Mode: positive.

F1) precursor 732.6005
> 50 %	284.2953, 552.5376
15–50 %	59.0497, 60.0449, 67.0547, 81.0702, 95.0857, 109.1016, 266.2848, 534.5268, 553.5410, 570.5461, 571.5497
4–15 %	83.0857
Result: [M+H]+ of HexCer 35:0;O3, C41H81NO9. Confidence 0.95. It comes off at 6.7 min.
Assigned peaks: 59.0497: C3H7O+; 60.0449: C2H6NO+; 67.0547: C5H7+; 81.0702: C6H9+; 83.0857: C6H11+; 95.0857: C7H11+; 109.1016: C8H13+; 266.2848: C18H36N+; 284.2953: C18H38NO+; 534.5268: C35H68NO2+; 552.5376: C35H70NO3+; 570.5461: C35H72NO4+

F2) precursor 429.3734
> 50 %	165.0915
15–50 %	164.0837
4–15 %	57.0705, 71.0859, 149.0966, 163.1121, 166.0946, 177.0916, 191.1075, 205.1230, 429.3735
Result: Level 3: related to the [M+H]+ ion of alpha-Tocopherol, Cc1c(C)c2c(c(C)c1O)CCC(C)(CCCC(C)CCCC(C)CCCC(C)C)O2, with -H2 (-2.0157 Da). So [M+H]+ of C29H48O2. Reads as two fewer hydrogens (one more ring or double bond). The scaffold is a hypothesis. It comes off at 7.0 min.
Assigned peaks: 57.0705: C4H9+; 71.0859: C5H11+; 149.0966: C10H13O+; 163.1121: C11H15O+; 164.0837: C10H12O2+•; 165.0915: C10H13O2+; 177.0916: C11H13O2+; 191.1075: C12H15O2+; 205.1230: C13H17O2+; 429.3735: C29H49O2+ precursor

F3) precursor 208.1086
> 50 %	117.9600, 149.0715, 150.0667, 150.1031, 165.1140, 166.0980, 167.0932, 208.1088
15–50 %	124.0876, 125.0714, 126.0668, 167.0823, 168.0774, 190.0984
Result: Composition C10H14N3O2+; not identified further. This ion alone may not settle the call. Confidence 0.96. It comes off at 7.4 min.
Assigned peaks: 124.0876: C6H10N3+ (C4H4O2 lost); 125.0714: C6H9N2O+ (C4H5NO lost); 126.0668: C5H8N3O+ (C5H6O lost); 149.0715: C8H9N2O+ (C2H5NO lost); 150.0667: C7H8N3O+ (C3H6O lost); 150.1031: C8H12N3+ (C2H2O2 lost); 166.0980: C8H12N3O+ (C2H2O lost); 167.0823: C8H11N2O2+ (C2H3N lost); 168.0774: C7H10N3O2+ (C3H4 lost); 190.0984: C10H12N3O+ (H2O lost); 208.1088: C10H14N3O2+ precursor

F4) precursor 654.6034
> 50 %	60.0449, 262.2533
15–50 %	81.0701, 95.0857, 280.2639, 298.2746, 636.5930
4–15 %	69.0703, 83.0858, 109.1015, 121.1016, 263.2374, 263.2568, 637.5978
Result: Composition C40H80NO5+; not identified further. Class: Sphingolipids. Confidence 1.00. It comes off at 7.3 min.
Assigned peaks: 60.0449: C2H6NO+; 69.0703: C5H9+; 81.0701: C6H9+; 83.0858: C6H11+; 95.0857: C7H11+; 109.1015: C8H13+; 121.1016: C9H13+; 262.2533: C18H32N+; 263.2374: C18H31O+; 280.2639: C18H34NO+; 298.2746: C18H36NO2+; 636.5930: C40H78NO4+ (H2O lost)

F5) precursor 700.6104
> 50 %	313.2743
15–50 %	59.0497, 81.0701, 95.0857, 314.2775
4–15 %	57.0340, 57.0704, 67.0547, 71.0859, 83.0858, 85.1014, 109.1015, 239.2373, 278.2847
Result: Tentative composition C41H82NO7+. Confidence 0.74. It comes off at 7.4 min.
Assigned peaks: 57.0340: C3H5O+; 57.0704: C4H9+; 59.0497: C3H7O+; 67.0547: C5H7+; 71.0859: C5H11+; 81.0701: C6H9+; 83.0858: C6H11+; 85.1014: C6H13+; 95.0857: C7H11+; 109.1015: C8H13+; 239.2373: C16H31O+; 278.2847: C19H36N+; 313.2743: C19H37O3+

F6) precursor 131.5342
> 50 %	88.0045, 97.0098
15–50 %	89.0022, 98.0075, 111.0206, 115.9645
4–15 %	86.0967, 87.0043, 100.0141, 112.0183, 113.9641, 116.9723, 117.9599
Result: No confident match or formula. It comes off at 7.0 min.

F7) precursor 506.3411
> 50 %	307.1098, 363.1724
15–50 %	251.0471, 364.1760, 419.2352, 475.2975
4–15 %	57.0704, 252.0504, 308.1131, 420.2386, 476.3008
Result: Unknown. It comes off at 6.7 min.

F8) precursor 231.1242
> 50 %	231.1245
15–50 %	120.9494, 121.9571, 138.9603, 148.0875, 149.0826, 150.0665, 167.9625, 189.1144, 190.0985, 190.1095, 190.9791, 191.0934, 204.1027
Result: Composition C12H15N4O+; not identified further. This ion alone may not settle the call. Confidence 0.98. It comes off at 7.6 min.
Assigned peaks: 148.0875: C8H10N3+ (C4H5NO lost); 149.0826: C7H9N4+ (C5H6O lost); 150.0665: C7H8N3O+ (C5H7N lost); 189.1144: C10H13N4+ (C2H2O lost); 190.0985: C10H12N3O+ (C2H3N lost); 191.0934: C9H11N4O+ (C3H4 lost); 231.1245: C12H15N4O+ precursor

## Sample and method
Organism or sample type: Mus musculus
MS platform: Q-Exactive
Preparation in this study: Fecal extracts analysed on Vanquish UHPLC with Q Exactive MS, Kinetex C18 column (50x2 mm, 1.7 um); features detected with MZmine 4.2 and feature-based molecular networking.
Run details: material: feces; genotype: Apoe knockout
Title: ApoEKO IHC mousegut
Repository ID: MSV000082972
